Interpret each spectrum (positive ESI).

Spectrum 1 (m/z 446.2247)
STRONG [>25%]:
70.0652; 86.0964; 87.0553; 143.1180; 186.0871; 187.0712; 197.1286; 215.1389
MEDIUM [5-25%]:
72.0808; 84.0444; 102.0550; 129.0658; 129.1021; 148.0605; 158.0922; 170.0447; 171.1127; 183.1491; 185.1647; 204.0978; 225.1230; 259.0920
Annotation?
Ion C18H32N5O8+, likely [M+H]+ of C18H31N5O8; structure open. Retention 2.4 min.
Peaks: 259.0920 C10H15N2O6+; 225.1230 C11H17N2O3+; 215.1389 C10H19N2O3+; 204.0978 C7H14N3O4+; 197.1286 C10H17N2O2+; 187.0712 C7H11N2O4+; 186.0871 C7H12N3O3+; 185.1647 C10H21N2O+; 183.1491 C10H19N2O+; 171.1127 C8H15N2O2+; 170.0447 C7H8NO4+; 158.0922 C6H12N3O2+; 148.0605 C5H10NO4+; 143.1180 C7H15N2O+; 129.1021 C6H13N2O+; 129.0658 C5H9N2O2+; 102.0550 C4H8NO2+; 87.0553 C3H7N2O+; 86.0964 C5H12N+; 84.0444 C4H6NO+; 72.0808 C4H10N+; 70.0652 C4H8N+

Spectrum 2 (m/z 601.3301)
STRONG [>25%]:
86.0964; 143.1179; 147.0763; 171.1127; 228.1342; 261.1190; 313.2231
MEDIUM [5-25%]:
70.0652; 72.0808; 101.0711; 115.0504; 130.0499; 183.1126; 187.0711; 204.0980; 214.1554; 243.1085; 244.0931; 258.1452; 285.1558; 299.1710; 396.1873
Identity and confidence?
Ion C25H45N8O9+, likely [M+H]+ of C25H44N8O9; structure open. Likely class: Polypeptides. Retention 2.6 min.
Peaks: 396.1873 C17H26N5O6+; 313.2231 C15H29N4O3+; 285.1558 C12H21N4O4+; 261.1190 C9H17N4O5+; 244.0931 C9H14N3O5+; 243.1085 C9H15N4O4+; 228.1342 C10H18N3O3+; 214.1554 C10H20N3O2+; 204.0980 C7H14N3O4+; 187.0711 C7H11N2O4+; 183.1126 C9H15N2O2+; 171.1127 C8H15N2O2+; 147.0763 C5H11N2O3+; 143.1179 C7H15N2O+; 130.0499 C5H8NO3+; 115.0504 C4H7N2O2+; 101.0711 C4H9N2O+; 86.0964 C5H12N+; 72.0808 C4H10N+; 70.0652 C4H8N+

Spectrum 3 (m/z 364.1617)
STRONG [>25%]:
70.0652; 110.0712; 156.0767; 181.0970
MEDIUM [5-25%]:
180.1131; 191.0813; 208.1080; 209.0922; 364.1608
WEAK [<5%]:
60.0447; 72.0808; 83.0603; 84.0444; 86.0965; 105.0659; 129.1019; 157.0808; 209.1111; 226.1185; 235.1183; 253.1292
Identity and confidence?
Ion C16H22N5O5+, likely [M+H]+ of C16H21N5O5; structure open. Likely class: Polypeptides. Retention 1.9 min.
Peaks: 364.1608 C16H22N5O5+ precursor; 209.0922 C10H13N2O3+; 208.1080 C10H14N3O2+; 191.0813 C10H11N2O2+; 181.0970 C9H13N2O2+; 180.1131 C9H14N3O+; 156.0767 C6H10N3O2+; 110.0712 C5H8N3+; 84.0444 C4H6NO+; 70.0652 C4H8N+
Candidates, with the chance of each: O=C1CCC(C(=O)N2CCCC2C(=O)NC(Cc2cnc[nH]2)C(=O)O)N1 as [M+H]+ (in silico): 0.17; NC(CCC(=O)O)C(=O)N1CCCC1C(=O)NC(Cc1cnc[nH]1)C(=O)O as [M+H-H2O]+: 0.08; O=C1CCC(C(=O)NC(CC2C=NC=N2)C(=O)N2CCCC2C(=O)O)N1 as [M+H]+: 0.03; none of these: 0.72

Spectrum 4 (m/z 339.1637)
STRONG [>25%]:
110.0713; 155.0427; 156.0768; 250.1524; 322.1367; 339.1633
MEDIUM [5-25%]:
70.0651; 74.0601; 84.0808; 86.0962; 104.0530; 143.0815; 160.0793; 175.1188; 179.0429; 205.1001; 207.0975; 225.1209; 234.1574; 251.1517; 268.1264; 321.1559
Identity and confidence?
Ion C13H24N4NaO5+, likely [M+Na]+ of C13H24N4O5; structure open. Retention 1.5 min.
Peaks: 339.1633 C13H24N4NaO5+ precursor; 322.1367 C13H21N3NaO5+ (NH3 lost); 268.1264 C10H19N3NaO4+ (C3H5NO lost); 250.1524 C11H21N3NaO2+ (C2H3NO3 lost); 234.1574 C11H21N3NaO+; 225.1209 C9H18N2NaO3+; 207.0975 C7H15N2O5+; 179.0429 C6H8N2NaO3+; 175.1188 C6H15N4O2+; 156.0768 C6H10N3O2+; 155.0427 C4H8N2NaO3+; 143.0815 C6H11N2O2+; 110.0713 C5H8N3+; 86.0962 C5H12N+; 84.0808 C5H10N+; 74.0601 C3H8NO+; 70.0651 C4H8N+

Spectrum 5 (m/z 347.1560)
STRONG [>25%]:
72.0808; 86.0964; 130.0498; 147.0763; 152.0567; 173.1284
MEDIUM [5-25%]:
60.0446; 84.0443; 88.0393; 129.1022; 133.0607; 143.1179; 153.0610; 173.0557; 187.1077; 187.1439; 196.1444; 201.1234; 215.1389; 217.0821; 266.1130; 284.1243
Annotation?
Ion C13H23N4O7+, likely [M+H]+ of C13H22N4O7; structure open. Retention 1.5 min.
Peaks: 284.1243 C12H18N3O5+ (CH5NO2 lost); 266.1130 C12H16N3O4+ (CH7NO3 lost); 217.0821 C8H13N2O5+; 215.1389 C10H19N2O3+; 201.1234 C9H17N2O3+; 196.1444 C10H18N3O+; 187.1439 C9H19N2O2+; 187.1077 C8H15N2O3+; 173.1284 C8H17N2O2+; 173.0557 C6H9N2O4+; 147.0763 C5H11N2O3+; 143.1179 C7H15N2O+; 133.0607 C4H9N2O3+; 130.0498 C5H8NO3+; 129.1022 C6H13N2O+; 88.0393 C3H6NO2+; 86.0964 C5H12N+; 84.0443 C4H6NO+; 72.0808 C4H10N+; 60.0446 C2H6NO+

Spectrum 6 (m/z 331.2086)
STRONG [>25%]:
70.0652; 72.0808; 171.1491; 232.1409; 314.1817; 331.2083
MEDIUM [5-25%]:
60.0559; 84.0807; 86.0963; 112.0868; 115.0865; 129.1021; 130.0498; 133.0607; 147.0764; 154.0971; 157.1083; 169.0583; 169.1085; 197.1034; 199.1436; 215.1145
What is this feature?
Ion C13H27N6O4+, likely [M+H]+ of C13H26N6O4; structure open. Retention 1.5 min.
Peaks: 331.2083 C13H27N6O4+ precursor; 314.1817 C13H24N5O4+ (NH3 lost); 232.1409 C8H18N5O3+ (C5H9NO lost); 215.1145 C8H15N4O3+; 199.1436 C10H19N2O2+; 197.1034 C8H13N4O2+; 171.1491 C9H19N2O+; 169.1085 C7H13N4O+; 157.1083 C6H13N4O+; 154.0971 C7H12N3O+; 147.0764 C5H11N2O3+; 133.0607 C4H9N2O3+; 130.0498 C5H8NO3+; 129.1021 C6H13N2O+; 115.0865 C5H11N2O+; 112.0868 C5H10N3+; 86.0963 C5H12N+; 84.0807 C5H10N+; 72.0808 C4H10N+; 70.0652 C4H8N+
Candidates for C13H26N6O4 [M+H]+, with the chance of each: Arg-Gly-Val, CC(C)C(NC(=O)CNC(=O)C(N)CCCN=C(N)N)C(=O)O: 0.45; none of these: 0.55

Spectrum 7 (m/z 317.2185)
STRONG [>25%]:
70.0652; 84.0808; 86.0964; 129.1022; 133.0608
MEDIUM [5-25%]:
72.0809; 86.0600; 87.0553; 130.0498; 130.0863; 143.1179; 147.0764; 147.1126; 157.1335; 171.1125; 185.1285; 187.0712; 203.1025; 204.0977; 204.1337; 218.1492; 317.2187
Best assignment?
Ion C14H29N4O4+, likely [M+H]+ of C14H28N4O4; structure open. Likely class: Polypeptides. Retention 0.7 min.
Peaks: 317.2187 C14H29N4O4+ precursor; 218.1492 C9H20N3O3+ (C5H9NO lost); 204.1337 C8H18N3O3+; 204.0977 C7H14N3O4+; 203.1025 C8H15N2O4+; 187.0712 C7H11N2O4+; 185.1285 C9H17N2O2+; 171.1125 C8H15N2O2+; 157.1335 C8H17N2O+; 147.1126 C6H15N2O2+; 147.0764 C5H11N2O3+; 143.1179 C7H15N2O+; 133.0608 C4H9N2O3+; 130.0863 C6H12NO2+; 130.0498 C5H8NO3+; 129.1022 C6H13N2O+; 87.0553 C3H7N2O+; 86.0964 C5H12N+; 86.0600 C4H8NO+; 84.0808 C5H10N+; 72.0809 C4H10N+; 70.0652 C4H8N+

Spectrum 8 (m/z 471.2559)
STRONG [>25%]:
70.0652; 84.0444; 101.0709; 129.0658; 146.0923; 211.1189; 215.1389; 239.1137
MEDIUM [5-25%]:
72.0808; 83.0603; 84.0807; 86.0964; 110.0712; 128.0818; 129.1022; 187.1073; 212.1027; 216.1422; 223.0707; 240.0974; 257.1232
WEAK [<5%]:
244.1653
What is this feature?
Ion C20H35N6O7+, likely [M+H]+ of C20H34N6O7; structure open. Retention 2.3 min.
Peaks: 244.1653 C11H22N3O3+; 240.0974 C10H14N3O4+; 239.1137 C10H15N4O3+; 223.0707 C10H11N2O4+; 215.1389 C10H19N2O3+; 212.1027 C9H14N3O3+; 211.1189 C9H15N4O2+; 187.1073 C8H15N2O3+; 146.0923 C5H12N3O2+; 129.1022 C6H13N2O+; 129.0658 C5H9N2O2+; 128.0818 C5H10N3O+; 110.0712 C5H8N3+; 101.0709 C4H9N2O+; 86.0964 C5H12N+; 84.0807 C5H10N+; 84.0444 C4H6NO+; 83.0603 C4H7N2+; 72.0808 C4H10N+; 70.0652 C4H8N+
Candidates for C20H34N6O7 [M+H]+, with the chance of each: CC(C)C(NC(=O)C1CCCN1C(=O)C(CCC(N)=O)NC(=O)C(N)CCC(N)=O)C(=O)O (in silico): 0.20; none of these: 0.80

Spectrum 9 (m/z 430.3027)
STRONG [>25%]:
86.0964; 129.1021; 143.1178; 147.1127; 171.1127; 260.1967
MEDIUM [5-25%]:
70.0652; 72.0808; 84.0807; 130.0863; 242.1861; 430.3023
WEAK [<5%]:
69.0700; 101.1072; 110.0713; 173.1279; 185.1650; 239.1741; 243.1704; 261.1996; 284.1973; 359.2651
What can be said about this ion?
Ion C20H40N5O5+, likely [M+H]+ of C20H39N5O5; structure open. Likely class: Polypeptides. Retention 2.2 min.
Peaks: 430.3023 C20H40N5O5+ precursor; 260.1967 C12H26N3O3+; 242.1861 C12H24N3O2+; 171.1127 C8H15N2O2+; 147.1127 C6H15N2O2+; 143.1178 C7H15N2O+; 130.0863 C6H12NO2+; 129.1021 C6H13N2O+; 86.0964 C5H12N+; 84.0807 C5H10N+; 72.0808 C4H10N+; 70.0652 C4H8N+

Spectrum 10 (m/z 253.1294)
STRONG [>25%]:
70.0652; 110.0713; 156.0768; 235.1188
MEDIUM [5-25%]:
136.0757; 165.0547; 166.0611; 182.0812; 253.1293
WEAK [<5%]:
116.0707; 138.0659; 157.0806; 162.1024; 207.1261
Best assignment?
Ion formula C11H17N4O3+; adduct and structure open. Likely class: Carboxylic acids and derivatives. Retention 1.9 min.
Peaks: 253.1293 C11H17N4O3+ precursor; 235.1188 C11H15N4O2+ (H2O lost); 182.0812 C9H12NO3+ (C2H5N3 lost); 166.0611 C7H8N3O2+ (C4H9NO lost); 165.0547 C9H9O3+ (C2H8N4 lost); 156.0768 C6H10N3O2+ (C5H7NO lost); 136.0757 C8H10NO+; 110.0713 C5H8N3+; 70.0652 C4H8N+

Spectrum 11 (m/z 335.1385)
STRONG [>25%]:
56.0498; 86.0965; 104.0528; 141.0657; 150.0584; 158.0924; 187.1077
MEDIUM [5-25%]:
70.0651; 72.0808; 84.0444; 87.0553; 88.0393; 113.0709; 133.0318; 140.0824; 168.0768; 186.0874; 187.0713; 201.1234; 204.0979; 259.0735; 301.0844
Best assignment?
Ion C12H23N4O5S+, likely [M+H]+ of C12H22N4O5S; structure open. Retention 1.8 min.
Peaks: 204.0979 C7H14N3O4+; 201.1234 C9H17N2O3+; 187.1077 C8H15N2O3+; 187.0713 C7H11N2O4+; 186.0874 C7H12N3O3+; 168.0768 C7H10N3O2+; 158.0924 C6H12N3O2+; 150.0584 C5H12NO2S+; 141.0657 C6H9N2O2+; 140.0824 C6H10N3O+; 133.0318 C5H9O2S+; 113.0709 C5H9N2O+; 104.0528 C4H10NS+; 88.0393 C3H6NO2+; 87.0553 C3H7N2O+; 86.0965 C5H12N+; 84.0444 C4H6NO+; 72.0808 C4H10N+; 70.0651 C4H8N+; 56.0498 C3H6N+
Candidates for C12H22N4O5S [M+H]+, with the chance of each: Asn-Ala-Met, CSCCC(NC(=O)C(C)NC(=O)C(N)CC(N)=O)C(=O)O: 0.45; none of these: 0.55

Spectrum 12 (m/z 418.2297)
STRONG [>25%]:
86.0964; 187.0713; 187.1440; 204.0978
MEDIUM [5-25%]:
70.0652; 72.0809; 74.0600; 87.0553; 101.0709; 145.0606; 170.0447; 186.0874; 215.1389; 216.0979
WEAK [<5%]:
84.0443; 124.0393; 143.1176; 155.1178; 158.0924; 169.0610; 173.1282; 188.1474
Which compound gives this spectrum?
Ion C17H32N5O7+, likely [M+H]+ of C17H31N5O7; structure open. Likely class: Polypeptides. Retention 2.4 min.
Peaks: 216.0979 C8H14N3O4+; 215.1389 C10H19N2O3+; 204.0978 C7H14N3O4+; 187.1440 C9H19N2O2+; 187.0713 C7H11N2O4+; 186.0874 C7H12N3O3+; 173.1282 C8H17N2O2+; 170.0447 C7H8NO4+; 158.0924 C6H12N3O2+; 145.0606 C5H9N2O3+; 143.1176 C7H15N2O+; 124.0393 C6H6NO2+; 101.0709 C4H9N2O+; 87.0553 C3H7N2O+; 86.0964 C5H12N+; 84.0443 C4H6NO+; 74.0600 C3H8NO+; 72.0809 C4H10N+; 70.0652 C4H8N+
Candidates for C17H31N5O7 [M+H]+, with the chance of each: CC(C)CC(NC(=O)C(N)C(C)O)C(=O)NC(CC(N)=O)C(=O)NC(C)C(=O)O (in silico): 0.10; CCC(C)C(NC(=O)C(N)C(C)O)C(=O)NC(CC(N)=O)C(=O)NC(C)C(=O)O (in silico): 0.04; none of these: 0.86

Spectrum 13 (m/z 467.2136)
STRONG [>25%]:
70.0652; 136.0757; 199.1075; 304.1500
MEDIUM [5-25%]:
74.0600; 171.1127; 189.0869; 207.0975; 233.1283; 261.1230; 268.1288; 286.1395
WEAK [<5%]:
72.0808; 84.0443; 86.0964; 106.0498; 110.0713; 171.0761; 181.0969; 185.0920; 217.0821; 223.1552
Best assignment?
Ion C21H31N4O8+, likely [M+H]+ of C21H30N4O8; structure open. Likely class: Polypeptides. Retention 2.3 min.
Peaks: 304.1500 C12H22N3O6+; 286.1395 C12H20N3O5+; 268.1288 C12H18N3O4+; 261.1230 C14H17N2O3+; 233.1283 C13H17N2O2+; 207.0975 C7H15N2O5+; 199.1075 C9H15N2O3+; 189.0869 C7H13N2O4+; 171.1127 C8H15N2O2+; 136.0757 C8H10NO+; 110.0713 C5H8N3+; 106.0498 C3H8NO3+; 74.0600 C3H8NO+; 70.0652 C4H8N+

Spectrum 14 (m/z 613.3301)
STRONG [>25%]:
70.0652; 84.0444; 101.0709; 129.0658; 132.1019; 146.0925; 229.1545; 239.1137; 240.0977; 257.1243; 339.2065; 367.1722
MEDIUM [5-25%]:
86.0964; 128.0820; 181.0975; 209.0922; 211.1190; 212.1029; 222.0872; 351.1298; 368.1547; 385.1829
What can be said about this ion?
Ion C26H45N8O9+, likely [M+H]+ of C26H44N8O9; structure open. Likely class: Polypeptides. Retention 2.6 min.
Peaks: 385.1829 C15H25N6O6+; 351.1298 C15H19N4O6+; 339.2065 C21H27N2O2+; 257.1243 C10H17N4O4+; 240.0977 C10H14N3O4+; 239.1137 C10H15N4O3+; 229.1545 C11H21N2O3+; 222.0872 C10H12N3O3+; 212.1029 C9H14N3O3+; 211.1190 C9H15N4O2+; 209.0922 C10H13N2O3+; 181.0975 C9H13N2O2+; 146.0925 C5H12N3O2+; 132.1019 C6H14NO2+; 129.0658 C5H9N2O2+; 128.0820 C5H10N3O+; 101.0709 C4H9N2O+; 86.0964 C5H12N+; 84.0444 C4H6NO+; 70.0652 C4H8N+
Candidates for C26H44N8O9 [M+H]+, with the chance of each: CC(C)CC(NC(=O)C1CCCN1C(=O)C(CCC(N)=O)NC(=O)C(CCC(N)=O)NC(=O)C(N)CCC(N)=O)C(=O)O (in silico): 0.09; CCC(C)C(NC(=O)C1CCCN1C(=O)C(CCC(N)=O)NC(=O)C(CCC(N)=O)NC(=O)C(N)CCC(N)=O)C(=O)O (in silico): 0.08; none of these: 0.83

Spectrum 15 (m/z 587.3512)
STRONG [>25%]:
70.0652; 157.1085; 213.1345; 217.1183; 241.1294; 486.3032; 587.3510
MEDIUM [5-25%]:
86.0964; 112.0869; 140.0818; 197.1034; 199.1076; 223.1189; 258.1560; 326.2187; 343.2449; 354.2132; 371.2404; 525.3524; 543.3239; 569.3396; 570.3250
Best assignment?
Ion C25H47N8O8+, likely [M+H]+ of C25H46N8O8; structure open. Likely class: Polypeptides. Retention 2.4 min.
Peaks: 587.3510 C25H47N8O8+ precursor; 570.3250 C25H44N7O8+ (NH3 lost); 569.3396 C25H45N8O7+ (H2O lost); 543.3239 C23H43N8O7+ (C2H4O lost); 525.3524 C24H45N8O5+ (CH2O3 lost); 486.3032 C21H40N7O6+; 371.2404 C16H31N6O4+; 343.2449 C15H31N6O3+; 326.2187 C15H28N5O3+; 258.1560 C10H20N5O3+; 241.1294 C10H17N4O3+; 223.1189 C10H15N4O2+; 217.1183 C9H17N2O4+; 213.1345 C9H17N4O2+; 199.1076 C9H15N2O3+; 197.1034 C8H13N4O2+; 157.1085 C6H13N4O+; 140.0818 C6H10N3O+; 112.0869 C5H10N3+; 86.0964 C5H12N+; 70.0652 C4H8N+
Candidates for C25H46N8O8 [M+H]+, with the chance of each: CC(C)CC(NC(=O)C(NC(=O)C(N)CCCNC(=N)N)C(C)O)C(=O)N1CCCC1C(=O)NC(C(=O)O)C(C)O (in silico): 0.06; CCC(C)C(NC(=O)C(NC(=O)C(N)CCCNC(=N)N)C(C)O)C(=O)N1CCCC1C(=O)NC(C(=O)O)C(C)O (in silico): 0.04; none of these: 0.90

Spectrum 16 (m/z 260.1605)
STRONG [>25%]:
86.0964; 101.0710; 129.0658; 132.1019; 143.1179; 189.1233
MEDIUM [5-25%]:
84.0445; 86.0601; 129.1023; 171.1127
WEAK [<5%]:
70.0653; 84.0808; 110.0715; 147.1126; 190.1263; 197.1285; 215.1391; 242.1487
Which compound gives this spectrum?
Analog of Gly-Ile (CCC(C)C(NC(=O)CN)C(=O)O); mass difference +71.0371, +C3H5NO. Formula C11H21N3O4, [M+H]+. The link is tentative. Retention 2.6 min.
Peaks: 215.1391 C10H19N2O3+ (CH3NO lost); 197.1285 C10H17N2O2+ (CH5NO2 lost); 189.1233 C8H17N2O3+ (C3H5NO lost); 171.1127 C8H15N2O2+ (C3H7NO2 lost); 147.1126 C6H15N2O2+; 143.1179 C7H15N2O+; 132.1019 C6H14NO2+; 129.1023 C6H13N2O+; 110.0715 C5H8N3+; 86.0964 C5H12N+; 86.0601 C4H8NO+; 84.0808 C5H10N+; 84.0445 C4H6NO+; 70.0653 C4H8N+

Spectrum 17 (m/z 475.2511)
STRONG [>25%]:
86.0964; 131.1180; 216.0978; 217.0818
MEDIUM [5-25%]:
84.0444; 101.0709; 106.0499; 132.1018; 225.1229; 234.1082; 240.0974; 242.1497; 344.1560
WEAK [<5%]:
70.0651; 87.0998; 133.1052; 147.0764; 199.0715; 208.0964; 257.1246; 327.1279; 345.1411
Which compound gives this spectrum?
Ion C19H35N6O8+, likely [M+H]+ of C19H34N6O8; structure open. Likely class: Polypeptides. Retention 1.6 min.
Peaks: 344.1560 C13H22N5O6+; 242.1497 C11H20N3O3+; 240.0974 C10H14N3O4+; 234.1082 C8H16N3O5+; 225.1229 C11H17N2O3+; 217.0818 C8H13N2O5+; 216.0978 C8H14N3O4+; 208.0964 C11H14NO3+; 199.0715 C8H11N2O4+; 132.1018 C6H14NO2+; 131.1180 C6H15N2O+; 106.0499 C3H8NO3+; 101.0709 C4H9N2O+; 86.0964 C5H12N+; 84.0444 C4H6NO+
Candidates for C19H34N6O8 [M+H]+, with the chance of each: CC(C)CC(N)C(=O)NC(CCC(N)=O)C(=O)NC(CCC(N)=O)C(=O)NC(CO)C(=O)O (in silico): 0.08; CCC(C)C(N)C(=O)NC(CCC(N)=O)C(=O)NC(CCC(N)=O)C(=O)NC(CO)C(=O)O (in silico): 0.04; none of these: 0.88

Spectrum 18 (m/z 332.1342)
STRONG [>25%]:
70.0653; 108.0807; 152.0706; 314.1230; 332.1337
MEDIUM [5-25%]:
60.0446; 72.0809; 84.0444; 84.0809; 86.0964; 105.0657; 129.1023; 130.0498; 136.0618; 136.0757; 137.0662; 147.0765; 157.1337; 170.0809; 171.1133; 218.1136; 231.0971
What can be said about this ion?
Ion formula C14H22NO8+; adduct and structure open. Retention 1.4 min.
Peaks: 332.1337 C14H22NO8+ precursor; 314.1230 C14H20NO7+ (H2O lost); 170.0809 C8H12NO3+; 152.0706 C8H10NO2+; 136.0757 C8H10NO+; 130.0498 C5H8NO3+; 108.0807 C7H10N+; 86.0964 C5H12N+; 84.0809 C5H10N+; 84.0444 C4H6NO+; 72.0809 C4H10N+; 70.0653 C4H8N+; 60.0446 C2H6NO+

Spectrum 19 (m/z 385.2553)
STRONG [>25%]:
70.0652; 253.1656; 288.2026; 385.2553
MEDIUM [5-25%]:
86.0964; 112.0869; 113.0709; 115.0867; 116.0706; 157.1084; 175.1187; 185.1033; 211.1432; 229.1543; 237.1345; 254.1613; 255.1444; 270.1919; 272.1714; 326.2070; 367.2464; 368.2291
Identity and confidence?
Ion C17H33N6O4+, likely [M+H]+ of C17H32N6O4; structure open. Retention 2.2 min.
Peaks: 385.2553 C17H33N6O4+ precursor; 368.2291 C17H30N5O4+ (NH3 lost); 367.2464 C17H31N6O3+ (H2O lost); 326.2070 C16H28N3O4+ (CH5N3 lost); 288.2026 C12H26N5O3+ (C5H7NO lost); 272.1714 C11H22N5O3+; 270.1919 C12H24N5O2+; 255.1444 C11H19N4O3+; 254.1613 C11H20N5O2+; 253.1656 C12H21N4O2+; 237.1345 C11H17N4O2+; 229.1543 C11H21N2O3+; 211.1432 C11H19N2O2+; 185.1033 C7H13N4O2+; 175.1187 C6H15N4O2+; 157.1084 C6H13N4O+; 116.0706 C5H10NO2+; 115.0867 C5H11N2O+; 113.0709 C5H9N2O+; 112.0869 C5H10N3+; 86.0964 C5H12N+; 70.0652 C4H8N+

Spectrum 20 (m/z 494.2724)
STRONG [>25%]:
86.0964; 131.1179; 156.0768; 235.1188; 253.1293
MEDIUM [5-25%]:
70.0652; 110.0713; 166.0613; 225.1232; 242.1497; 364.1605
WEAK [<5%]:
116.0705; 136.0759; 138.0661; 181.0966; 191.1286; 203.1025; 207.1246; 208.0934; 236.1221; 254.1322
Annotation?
Ion C22H36N7O6+, likely [M+H]+ of C22H35N7O6; structure open. Likely class: Polypeptides. Retention 1.8 min.
Peaks: 364.1605 C16H22N5O5+; 253.1293 C11H17N4O3+; 242.1497 C11H20N3O3+; 235.1188 C11H15N4O2+; 225.1232 C11H17N2O3+; 207.1246 C10H15N4O+; 166.0613 C7H8N3O2+; 156.0768 C6H10N3O2+; 136.0759 C8H10NO+; 131.1179 C6H15N2O+; 110.0713 C5H8N3+; 86.0964 C5H12N+; 70.0652 C4H8N+
Candidates for C22H35N7O6 [M+H]+, with the chance of each: CC(C)CC(N)C(=O)NC(CCC(N)=O)C(=O)N1CCCC1C(=O)NC(Cc1cnc[nH]1)C(=O)O (in silico): 0.08; CCC(C)C(N)C(=O)NC(CCC(N)=O)C(=O)N1CCCC1C(=O)NC(Cc1cnc[nH]1)C(=O)O (in silico): 0.05; none of these: 0.87

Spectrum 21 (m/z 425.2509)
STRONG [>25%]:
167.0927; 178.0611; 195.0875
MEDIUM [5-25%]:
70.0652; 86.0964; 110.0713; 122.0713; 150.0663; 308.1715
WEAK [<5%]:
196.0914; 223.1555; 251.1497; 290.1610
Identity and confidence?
Ion C19H33N6O5+, likely [M+H]+ of C19H32N6O5; structure open. Likely class: Polypeptides. Retention 2.4 min.
Peaks: 308.1715 C14H22N5O3+; 195.0875 C8H11N4O2+; 178.0611 C8H8N3O2+; 167.0927 C7H11N4O+; 150.0663 C7H8N3O+; 122.0713 C6H8N3+; 110.0713 C5H8N3+; 86.0964 C5H12N+; 70.0652 C4H8N+
Candidates for C19H32N6O5 [M+H]+, with the chance of each: CC(C)CC(NC(=O)C(Cc1cnc[nH]1)NC(=O)CN)C(=O)NC(C(=O)O)C(C)C (in silico): 0.08; CCC(C)C(NC(=O)C(Cc1cnc[nH]1)NC(=O)CN)C(=O)NC(C(=O)O)C(C)C (in silico): 0.06; none of these: 0.86

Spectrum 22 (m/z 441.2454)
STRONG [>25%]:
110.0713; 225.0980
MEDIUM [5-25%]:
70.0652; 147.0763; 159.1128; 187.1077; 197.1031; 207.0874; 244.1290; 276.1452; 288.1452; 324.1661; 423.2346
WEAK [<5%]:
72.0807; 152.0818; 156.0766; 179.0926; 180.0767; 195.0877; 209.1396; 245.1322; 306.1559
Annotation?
Ion C19H33N6O6+, likely [M+H]+ of C19H32N6O6; structure open. Likely class: Polypeptides. Retention 2.3 min.
Peaks: 423.2346 C19H31N6O5+ (H2O lost); 324.1661 C14H22N5O4+; 306.1559 C14H20N5O3+; 276.1452 C13H18N5O2+; 244.1290 C10H18N3O4+; 225.0980 C9H13N4O3+; 207.0874 C9H11N4O2+; 197.1031 C8H13N4O2+; 187.1077 C8H15N2O3+; 180.0767 C8H10N3O2+; 179.0926 C8H11N4O+; 159.1128 C7H15N2O2+; 156.0766 C6H10N3O2+; 147.0763 C5H11N2O3+; 110.0713 C5H8N3+; 72.0807 C4H10N+; 70.0652 C4H8N+
Candidates for C19H32N6O6 [M+H]+, with the chance of each: CC(C)C(NC(=O)C(NC(=O)C(CO)NC(=O)C(N)Cc1cnc[nH]1)C(C)C)C(=O)O (in silico): 0.13; none of these: 0.87

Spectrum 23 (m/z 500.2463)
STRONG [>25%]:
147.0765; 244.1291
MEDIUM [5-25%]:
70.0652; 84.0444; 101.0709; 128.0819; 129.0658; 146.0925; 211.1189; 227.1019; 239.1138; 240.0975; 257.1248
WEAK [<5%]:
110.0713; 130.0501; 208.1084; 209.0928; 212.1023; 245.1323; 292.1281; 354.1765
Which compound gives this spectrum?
Ion formula C20H34N7O8+; adduct and structure open. Likely class: Polypeptides. Retention 1.4 min.
Peaks: 257.1248 C10H17N4O4+; 244.1291 C10H18N3O4+; 240.0975 C10H14N3O4+; 239.1138 C10H15N4O3+; 227.1019 C10H15N2O4+; 211.1189 C9H15N4O2+; 147.0765 C5H11N2O3+; 146.0925 C5H12N3O2+; 129.0658 C5H9N2O2+; 128.0819 C5H10N3O+; 101.0709 C4H9N2O+; 84.0444 C4H6NO+; 70.0652 C4H8N+

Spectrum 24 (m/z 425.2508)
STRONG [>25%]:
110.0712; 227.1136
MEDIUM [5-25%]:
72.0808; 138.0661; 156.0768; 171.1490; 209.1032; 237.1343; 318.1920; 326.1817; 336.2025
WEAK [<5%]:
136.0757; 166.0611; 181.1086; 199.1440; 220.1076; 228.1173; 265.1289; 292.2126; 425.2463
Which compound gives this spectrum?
Ion C19H33N6O5+, likely [M+H]+ of C19H32N6O5; structure open. Likely class: Polypeptides. Retention 1.9 min.
Peaks: 425.2463 C19H33N6O5+ precursor; 336.2025 C16H26N5O3+ (C3H7NO2 lost); 326.1817 C14H24N5O4+ (C5H9NO lost); 318.1920 C16H24N5O2+; 237.1343 C11H17N4O2+; 227.1136 C9H15N4O3+; 209.1032 C9H13N4O2+; 181.1086 C8H13N4O+; 171.1490 C9H19N2O+; 156.0768 C6H10N3O2+; 138.0661 C6H8N3O+; 110.0712 C5H8N3+; 72.0808 C4H10N+
Candidates for C19H32N6O5 [M+H]+, with the chance of each: CC(NC(=O)C(Cc1cnc[nH]1)NC(=O)C(NC(=O)C(N)C(C)C)C(C)C)C(=O)O (in silico): 0.22; none of these: 0.78

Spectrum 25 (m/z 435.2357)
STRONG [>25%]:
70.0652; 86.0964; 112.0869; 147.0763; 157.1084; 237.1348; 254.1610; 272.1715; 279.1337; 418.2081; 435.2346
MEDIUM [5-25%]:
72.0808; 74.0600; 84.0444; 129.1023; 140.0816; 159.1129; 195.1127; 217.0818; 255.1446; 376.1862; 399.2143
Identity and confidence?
Ion C20H31N6O5+, likely [M+H]+ of C20H30N6O5; structure open. Retention 2.1 min.
Peaks: 435.2346 C20H31N6O5+ precursor; 418.2081 C20H28N5O5+ (NH3 lost); 399.2143 C20H27N6O3+ (2 H2O lost); 376.1862 C19H26N3O5+ (CH5N3 lost); 279.1337 C14H19N2O4+; 272.1715 C11H22N5O3+; 255.1446 C11H19N4O3+; 254.1610 C11H20N5O2+; 237.1348 C11H17N4O2+; 217.0818 C8H13N2O5+; 195.1127 C10H15N2O2+; 157.1084 C6H13N4O+; 147.0763 C5H11N2O3+; 140.0816 C6H10N3O+; 129.1023 C6H13N2O+; 112.0869 C5H10N3+; 86.0964 C5H12N+; 84.0444 C4H6NO+; 74.0600 C3H8NO+; 72.0808 C4H10N+; 70.0652 C4H8N+
Candidates for C20H30N6O5 [M+H]+, with the chance of each: Arg-Pro-Tyr, NC(N)=NCCCC(N)C(=O)N1CCCC1C(=O)NC(Cc1ccc(O)cc1)C(=O)O: 0.46; none of these: 0.54

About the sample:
Source given for the study: Mammalia
Acquired on: Q Exactive
Run details: material: in vitro digested food; method: LC-MS/MS, Q Exactive, DDA; extract: 50% methanol
Title: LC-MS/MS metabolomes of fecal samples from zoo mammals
Keywords: Feces
Repository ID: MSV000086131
